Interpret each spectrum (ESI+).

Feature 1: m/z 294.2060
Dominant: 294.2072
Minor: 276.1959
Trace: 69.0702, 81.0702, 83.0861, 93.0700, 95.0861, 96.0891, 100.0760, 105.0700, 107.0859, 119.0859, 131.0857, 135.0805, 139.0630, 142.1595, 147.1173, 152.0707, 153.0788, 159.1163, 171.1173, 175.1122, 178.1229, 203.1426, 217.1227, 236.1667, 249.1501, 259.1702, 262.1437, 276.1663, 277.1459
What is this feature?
C17H28NO3+; most likely C17H27NO3 as [M+H]+. No structure assigned. Confidence 0.70. Retention time: 225 s.
Peak assignments: m/z 294.2072 C17H28NO3+ precursor; m/z 276.1959 C17H26NO2+ (H2O lost); m/z 259.1702 C17H23O2+ (H2O + NH3 lost); m/z 217.1227 C14H17O2+ (C3H11NO lost); m/z 203.1426 C14H19O+ (C3H9NO2 lost); m/z 178.1229 C11H16NO+; m/z 175.1122 C12H15O+; m/z 152.0707 C8H10NO2+; m/z 142.1595 C9H20N+; m/z 139.0630 C7H9NO2+•; m/z 135.0805 C9H11O+; m/z 131.0857 C10H11+; m/z 119.0859 C9H11+; m/z 107.0859 C8H11+; m/z 105.0700 C8H9+; m/z 100.0760 C5H10NO+; m/z 95.0861 C7H11+; m/z 93.0700 C7H9+; m/z 83.0861 C6H11+; m/z 81.0702 C6H9+; m/z 69.0702 C5H9+

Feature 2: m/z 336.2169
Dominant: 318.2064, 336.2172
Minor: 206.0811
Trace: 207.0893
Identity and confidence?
C19H30NO4+; most likely C19H29NO4 as [M+H]+. No structure assigned. Confidence 0.98. Retention time: 236 s.
Structure candidates for C19H29NO4 [M+H]+, most likely first: CCCCCCCCC1CCC(=O)c2[nH]c(CO)c(OC)c(=O)c21 0.07; COc1c(C)[nH]c2c(c1=O)C(CCCCCCC(C)O)CCC2=O (in silico) 0.06; something else 0.87
Peak assignments: m/z 336.2172 C19H30NO4+ precursor; m/z 318.2064 C19H28NO3+ (H2O lost); m/z 206.0811 C11H12NO3+

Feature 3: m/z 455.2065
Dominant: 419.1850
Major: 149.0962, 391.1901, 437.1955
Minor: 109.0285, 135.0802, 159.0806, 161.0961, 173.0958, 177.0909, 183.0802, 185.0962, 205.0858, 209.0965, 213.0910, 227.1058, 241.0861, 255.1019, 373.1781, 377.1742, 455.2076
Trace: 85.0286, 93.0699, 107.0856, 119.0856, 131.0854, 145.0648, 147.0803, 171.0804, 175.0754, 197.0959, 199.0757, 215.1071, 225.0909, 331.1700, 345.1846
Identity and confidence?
The ion is C26H31O7+. Confidence 0.99. Retention time: 224 s.
Peak assignments: m/z 455.2076 C26H31O7+ precursor; m/z 437.1955 C26H29O6+ (H2O lost); m/z 419.1850 C26H27O5+ (2 H2O lost); m/z 391.1901 C25H27O4+ (CH2O2 + H2O lost); m/z 377.1742 C24H25O4+ (C2H6O3 lost); m/z 345.1846 C24H25O2+; m/z 331.1700 C23H23O2+; m/z 255.1019 C16H15O3+; m/z 241.0861 C15H13O3+; m/z 227.1058 C15H15O2+; m/z 225.0909 C15H13O2+; m/z 215.1071 C14H15O2+; m/z 213.0910 C14H13O2+; m/z 209.0965 C15H13O+; m/z 205.0858 C12H13O3+; m/z 199.0757 C13H11O2+; m/z 197.0959 C14H13O+; m/z 185.0962 C13H13O+; m/z 183.0802 C13H11O+; m/z 177.0909 C11H13O2+; m/z 175.0754 C11H11O2+; m/z 173.0958 C12H13O+; m/z 171.0804 C12H11O+; m/z 161.0961 C11H13O+; m/z 159.0806 C11H11O+; m/z 149.0962 C10H13O+; m/z 147.0803 C10H11O+; m/z 145.0648 C10H9O+; m/z 135.0802 C9H11O+; m/z 131.0854 C10H11+; m/z 119.0856 C9H11+; m/z 109.0285 C6H5O2+; m/z 107.0856 C8H11+; m/z 93.0699 C7H9+; m/z 85.0286 C4H5O2+

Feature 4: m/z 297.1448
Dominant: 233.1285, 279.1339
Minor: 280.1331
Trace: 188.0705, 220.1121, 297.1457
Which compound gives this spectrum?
C14H21N2O5+; most likely C14H20N2O5 as [M+H]+. No structure assigned. Confidence 0.91. Retention time: 211 s.
Peak assignments: m/z 297.1457 C14H21N2O5+ precursor; m/z 279.1339 C14H19N2O4+ (H2O lost); m/z 233.1285 C13H17N2O2+ (CH2O2 + H2O lost); m/z 188.0705 C11H10NO2+

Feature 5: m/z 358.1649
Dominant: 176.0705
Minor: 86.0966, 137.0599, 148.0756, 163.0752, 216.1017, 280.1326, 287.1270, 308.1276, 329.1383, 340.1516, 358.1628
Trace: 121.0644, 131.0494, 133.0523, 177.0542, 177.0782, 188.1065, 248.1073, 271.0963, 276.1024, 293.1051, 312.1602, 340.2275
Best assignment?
The ion is C20H24NO5+. Confidence 0.99. Retention time: 203 s.
Peak assignments: m/z 358.1628 C20H24NO5+ precursor; m/z 329.1383 C19H21O5+ (CH3N lost); m/z 312.1602 C19H22NO3+ (CH2O2 lost); m/z 308.1276 C19H18NO3+ (CH6O2 lost); m/z 287.1270 C17H19O4+ (C3H5NO lost); m/z 280.1326 C18H18NO2+ (C2H6O3 lost); m/z 276.1024 C18H14NO2+ (C2H10O3 lost); m/z 271.0963 C16H15O4+ (C4H9NO lost); m/z 248.1073 C17H14NO+; m/z 216.1017 C13H14NO2+; m/z 188.1065 C12H14NO+; m/z 177.0542 C10H9O3+; m/z 176.0705 C10H10NO2+; m/z 163.0752 C10H11O2+; m/z 148.0756 C9H10NO+; m/z 137.0599 C8H9O2+; m/z 131.0494 C9H7O+; m/z 121.0644 C8H9O+; m/z 86.0966 C5H12N+

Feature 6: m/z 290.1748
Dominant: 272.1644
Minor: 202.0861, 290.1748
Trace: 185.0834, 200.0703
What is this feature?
The ion is C17H24NO3+. Confidence 0.99. Retention time: 221 s.
Peak assignments: m/z 290.1748 C17H24NO3+ precursor; m/z 272.1644 C17H22NO2+ (H2O lost); m/z 202.0861 C12H12NO2+ (C5H12O lost)

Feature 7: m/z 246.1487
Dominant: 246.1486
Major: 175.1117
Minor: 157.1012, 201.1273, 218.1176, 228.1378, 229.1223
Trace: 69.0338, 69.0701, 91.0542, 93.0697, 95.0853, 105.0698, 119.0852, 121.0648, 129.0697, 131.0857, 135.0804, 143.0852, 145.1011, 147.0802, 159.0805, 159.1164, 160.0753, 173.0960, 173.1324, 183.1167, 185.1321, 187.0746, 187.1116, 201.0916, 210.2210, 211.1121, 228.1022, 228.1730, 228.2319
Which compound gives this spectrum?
The ion is C15H20NO2+. Confidence 0.95. Retention time: 212 s.
Peak assignments: m/z 246.1486 C15H20NO2+ precursor; m/z 229.1223 C15H17O2+ (NH3 lost); m/z 228.1378 C15H18NO+ (H2O lost); m/z 218.1176 C13H16NO2+ (C2H4 lost); m/z 211.1121 C15H15O+ (H2O + NH3 lost); m/z 201.1273 C14H17O+ (CH3NO lost); m/z 201.0916 C13H13O2+ (C2H7N lost); m/z 187.1116 C13H15O+ (C2H5NO lost); m/z 187.0746 C12H11O2+ (C3H9N lost); m/z 185.1321 C14H17+ (CH3NO2 lost); m/z 183.1167 C14H15+ (CH5NO2 lost); m/z 175.1117 C12H15O+ (C3H5NO lost); m/z 173.1324 C13H17+ (C2H3NO2 lost); m/z 173.0960 C12H13O+ (C3H7NO lost); m/z 160.0753 C10H10NO+ (C5H10O lost); m/z 159.0805 C11H11O+ (C4H9NO lost); m/z 157.1012 C12H13+ (C3H7NO2 lost); m/z 147.0802 C10H11O+ (C5H9NO lost); m/z 143.0852 C11H11+; m/z 135.0804 C9H11O+; m/z 131.0857 C10H11+; m/z 129.0697 C10H9+; m/z 121.0648 C8H9O+; m/z 119.0852 C9H11+; m/z 105.0698 C8H9+; m/z 95.0853 C7H11+; m/z 93.0697 C7H9+; m/z 91.0542 C7H7+; m/z 69.0701 C5H9+; m/z 69.0338 C4H5O+

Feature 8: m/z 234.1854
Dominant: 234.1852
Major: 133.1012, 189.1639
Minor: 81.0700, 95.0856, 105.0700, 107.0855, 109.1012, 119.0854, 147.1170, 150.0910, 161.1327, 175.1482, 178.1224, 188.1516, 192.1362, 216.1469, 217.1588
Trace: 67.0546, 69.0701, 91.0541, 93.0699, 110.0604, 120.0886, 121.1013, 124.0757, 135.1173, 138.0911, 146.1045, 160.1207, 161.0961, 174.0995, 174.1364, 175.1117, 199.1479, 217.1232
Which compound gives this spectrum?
The ion is C15H24NO+. Confidence 1.00. Retention time: 233 s.
Peak assignments: m/z 234.1852 C15H24NO+ precursor; m/z 217.1588 C15H21O+ (NH3 lost); m/z 199.1479 C15H19+ (H2O + NH3 lost); m/z 189.1639 C14H21+ (CH3NO lost); m/z 178.1224 C11H16NO+ (C4H8 lost); m/z 175.1482 C13H19+ (C2H5NO lost); m/z 175.1117 C12H15O+ (C3H9N lost); m/z 161.1327 C12H17+ (C3H7NO lost); m/z 161.0961 C11H13O+ (C4H11N lost); m/z 150.0910 C9H12NO+ (C6H12 lost); m/z 138.0911 C8H12NO+ (C7H12 lost); m/z 124.0757 C7H10NO+; m/z 119.0854 C9H11+; m/z 110.0604 C6H8NO+; m/z 109.1012 C8H13+; m/z 107.0855 C8H11+; m/z 105.0700 C8H9+; m/z 95.0856 C7H11+; m/z 93.0699 C7H9+; m/z 91.0541 C7H7+; m/z 81.0700 C6H9+; m/z 69.0701 C5H9+; m/z 67.0546 C5H7+

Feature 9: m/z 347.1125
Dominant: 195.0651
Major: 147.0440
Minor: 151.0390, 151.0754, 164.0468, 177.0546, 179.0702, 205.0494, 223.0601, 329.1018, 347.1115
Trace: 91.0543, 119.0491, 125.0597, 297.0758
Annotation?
C18H19O7+; most likely C18H18O7 as [M+H]+. No structure assigned. Confidence 0.82. Retention time: 235 s.
Peak assignments: m/z 347.1115 C18H19O7+ precursor; m/z 329.1018 C18H17O6+ (H2O lost); m/z 297.0758 C17H13O5+ (CH6O2 lost); m/z 223.0601 C11H11O5+; m/z 205.0494 C11H9O4+; m/z 195.0651 C10H11O4+; m/z 179.0702 C10H11O3+; m/z 177.0546 C10H9O3+; m/z 164.0468 C9H8O3+•; m/z 151.0754 C9H11O2+; m/z 151.0390 C8H7O3+; m/z 147.0440 C9H7O2+; m/z 125.0597 C7H9O2+; m/z 119.0491 C8H7O+; m/z 91.0543 C7H7+

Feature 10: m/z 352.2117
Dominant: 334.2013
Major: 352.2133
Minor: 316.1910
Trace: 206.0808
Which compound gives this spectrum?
C19H30NO5+; most likely C19H29NO5 as [M+H]+. No structure assigned. Confidence 0.95. Retention time: 228 s.
Peak assignments: m/z 352.2133 C19H30NO5+ precursor; m/z 334.2013 C19H28NO4+ (H2O lost); m/z 316.1910 C19H26NO3+ (2 H2O lost); m/z 206.0808 C11H12NO3+

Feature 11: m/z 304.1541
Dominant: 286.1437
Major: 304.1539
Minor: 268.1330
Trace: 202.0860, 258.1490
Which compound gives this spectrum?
C17H22NO4+; most likely C17H21NO4 as [M+H]+. No structure assigned. Confidence 0.99. Retention time: 223 s.
Structure candidates for C17H21NO4 [M+H]+, most likely first: Hydromorphinol, CN1CCC23c4c5ccc(O)c4OC2C(O)CCC3(O)C1C5 0.17; COc1cccc2c3c(c(=O)n(C)c12)C(O)C(O)C(C)(C)C3 0.09; 7-[3-(2-methoxyphenyl)-1,2-oxazol-5-yl]heptanoic acid, COc1ccccc1-c1cc(CCCCCCC(=O)O)on1 0.04; something else 0.70
Peak assignments: m/z 304.1539 C17H22NO4+ precursor; m/z 286.1437 C17H20NO3+ (H2O lost); m/z 268.1330 C17H18NO2+ (2 H2O lost); m/z 258.1490 C16H20NO2+ (CH2O2 lost); m/z 202.0860 C12H12NO2+

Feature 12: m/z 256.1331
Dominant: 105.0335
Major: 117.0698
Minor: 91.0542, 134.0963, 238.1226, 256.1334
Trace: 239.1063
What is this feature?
N-Benzoyl-L-phenylalaninol, C16H17NO2, [M+H]+, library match (level 2). SMILES O=C(NC(CO)Cc1ccccc1)c1ccccc1. Retention time: 241 s.
Peak assignments: m/z 256.1334 C16H18NO2+ precursor; m/z 239.1063 C16H15O2+ (NH3 lost); m/z 238.1226 C16H16NO+ (H2O lost); m/z 134.0963 C9H12N+; m/z 117.0698 C9H9+; m/z 105.0335 C7H5O+ benzoyl; m/z 91.0542 C7H7+ benzyl/tropylium

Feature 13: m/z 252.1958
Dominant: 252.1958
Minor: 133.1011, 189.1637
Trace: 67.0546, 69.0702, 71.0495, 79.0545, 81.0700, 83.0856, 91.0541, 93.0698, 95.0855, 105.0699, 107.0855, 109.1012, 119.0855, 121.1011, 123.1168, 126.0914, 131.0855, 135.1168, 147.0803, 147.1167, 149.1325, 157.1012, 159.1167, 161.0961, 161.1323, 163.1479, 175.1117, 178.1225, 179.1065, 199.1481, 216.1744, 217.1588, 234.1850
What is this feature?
The ion is C15H26NO2+. Confidence 1.00. Retention time: 236 s.
Peak assignments: m/z 252.1958 C15H26NO2+ precursor; m/z 234.1850 C15H24NO+ (H2O lost); m/z 217.1588 C15H21O+ (H2O + NH3 lost); m/z 216.1744 C15H22N+ (2 H2O lost); m/z 199.1481 C15H19+ (2 H2O + NH3 lost); m/z 189.1637 C14H21+ (CH5NO2 lost); m/z 179.1065 C11H15O2+ (C4H11N lost); m/z 178.1225 C11H16NO+ (C4H10O lost); m/z 175.1117 C12H15O+ (C3H11NO lost); m/z 163.1479 C12H19+ (C3H7NO2 lost); m/z 161.1323 C12H17+ (C3H9NO2 lost); m/z 157.1012 C12H13+ (C3H13NO2 lost); m/z 149.1325 C11H17+; m/z 131.0855 C10H11+; m/z 126.0914 C7H12NO+; m/z 123.1168 C9H15+; m/z 119.0855 C9H11+; m/z 109.1012 C8H13+; m/z 107.0855 C8H11+; m/z 105.0699 C8H9+; m/z 95.0855 C7H11+; m/z 93.0698 C7H9+; m/z 91.0541 C7H7+; m/z 83.0856 C6H11+; m/z 81.0700 C6H9+; m/z 79.0545 C6H7+; m/z 71.0495 C4H7O+; m/z 69.0702 C5H9+; m/z 67.0546 C5H7+

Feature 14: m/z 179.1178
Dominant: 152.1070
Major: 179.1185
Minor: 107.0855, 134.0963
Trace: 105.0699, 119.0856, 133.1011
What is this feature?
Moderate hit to Bupicomide, CCCCc1ccc(C(N)=O)nc1; C10H14N2O as [M+H]+. The formula is firmer than the structure. Retention time: 214 s.
Peak assignments: m/z 179.1185 C10H15N2O+ precursor; m/z 152.1070 C9H14NO+ (HCN lost); m/z 134.0963 C9H12N+ (CH3NO lost); m/z 107.0855 C8H11+ (C2H4N2O lost)

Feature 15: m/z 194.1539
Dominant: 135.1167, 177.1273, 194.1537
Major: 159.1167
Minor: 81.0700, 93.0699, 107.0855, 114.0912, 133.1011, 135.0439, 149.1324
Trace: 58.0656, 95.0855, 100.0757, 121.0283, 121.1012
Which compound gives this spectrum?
The ion is C12H20NO+. Confidence 0.99. Retention time: 200 s.
Peak assignments: m/z 194.1537 C12H20NO+ precursor; m/z 177.1273 C12H17O+ (NH3 lost); m/z 149.1324 C11H17+ (CH3NO lost); m/z 114.0912 C6H12NO+ (C6H8 lost); m/z 107.0855 C8H11+ (C4H9NO lost); m/z 100.0757 C5H10NO+ (C7H10 lost); m/z 95.0855 C7H11+ (C5H9NO lost); m/z 93.0699 C7H9+; m/z 81.0700 C6H9+; m/z 58.0656 C3H8N+

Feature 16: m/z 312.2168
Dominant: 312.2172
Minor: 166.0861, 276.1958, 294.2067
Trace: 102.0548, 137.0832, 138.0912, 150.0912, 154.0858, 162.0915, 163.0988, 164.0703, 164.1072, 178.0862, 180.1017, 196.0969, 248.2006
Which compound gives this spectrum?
C17H30NO4+; most likely C17H29NO4 as [M+H]+. No structure assigned. Confidence 0.82. Retention time: 208 s.
Peak assignments: m/z 312.2172 C17H30NO4+ precursor; m/z 294.2067 C17H28NO3+ (H2O lost); m/z 276.1958 C17H26NO2+ (2 H2O lost); m/z 248.2006 C16H26NO+ (CH2O2 + H2O lost); m/z 196.0969 C10H14NO3+; m/z 180.1017 C10H14NO2+; m/z 166.0861 C9H12NO2+; m/z 164.1072 C10H14NO+; m/z 164.0703 C9H10NO2+; m/z 162.0915 C10H12NO+; m/z 154.0858 C8H12NO2+; m/z 150.0912 C9H12NO+; m/z 138.0912 C8H12NO+; m/z 137.0832 C8H11NO+•; m/z 102.0548 C4H8NO2+

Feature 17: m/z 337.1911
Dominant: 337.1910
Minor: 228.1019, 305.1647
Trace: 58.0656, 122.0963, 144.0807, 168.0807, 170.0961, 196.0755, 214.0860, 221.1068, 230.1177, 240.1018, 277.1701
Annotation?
The ion is C21H25N2O2+. Class: Plumeran-type alkaloids. Confidence 1.00. Retention time: 220 s.
Peak assignments: m/z 337.1910 C21H25N2O2+ precursor; m/z 305.1647 C20H21N2O+ (CH4O lost); m/z 277.1701 C19H21N2+ (C2H4O2 lost); m/z 240.1018 C15H14NO2+ (C6H11N lost); m/z 230.1177 C14H16NO2+; m/z 228.1019 C14H14NO2+; m/z 221.1068 C15H13N2+; m/z 214.0860 C13H12NO2+; m/z 196.0755 C13H10NO+; m/z 170.0961 C12H12N+; m/z 168.0807 C12H10N+; m/z 144.0807 C10H10N+; m/z 122.0963 C8H12N+; m/z 58.0656 C3H8N+

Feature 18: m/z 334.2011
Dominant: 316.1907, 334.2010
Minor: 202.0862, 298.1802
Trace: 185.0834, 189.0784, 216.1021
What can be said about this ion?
C19H28NO4+; most likely C19H27NO4 as [M+H]+. No structure assigned. Confidence 0.98. Retention time: 222 s.
Structure candidates for C19H27NO4 [M+H]+, most likely first: Drotebanol, COc1ccc2c(c1OC)C13CCN(C)C(C2)C1(O)CCC(O)C3 0.34; something else 0.66
Peak assignments: m/z 334.2010 C19H28NO4+ precursor; m/z 316.1907 C19H26NO3+ (H2O lost); m/z 298.1802 C19H24NO2+ (2 H2O lost); m/z 216.1021 C13H14NO2+; m/z 202.0862 C12H12NO2+

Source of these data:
Source given for the study: environmental samples
MS platform: Q Exactive
Sample: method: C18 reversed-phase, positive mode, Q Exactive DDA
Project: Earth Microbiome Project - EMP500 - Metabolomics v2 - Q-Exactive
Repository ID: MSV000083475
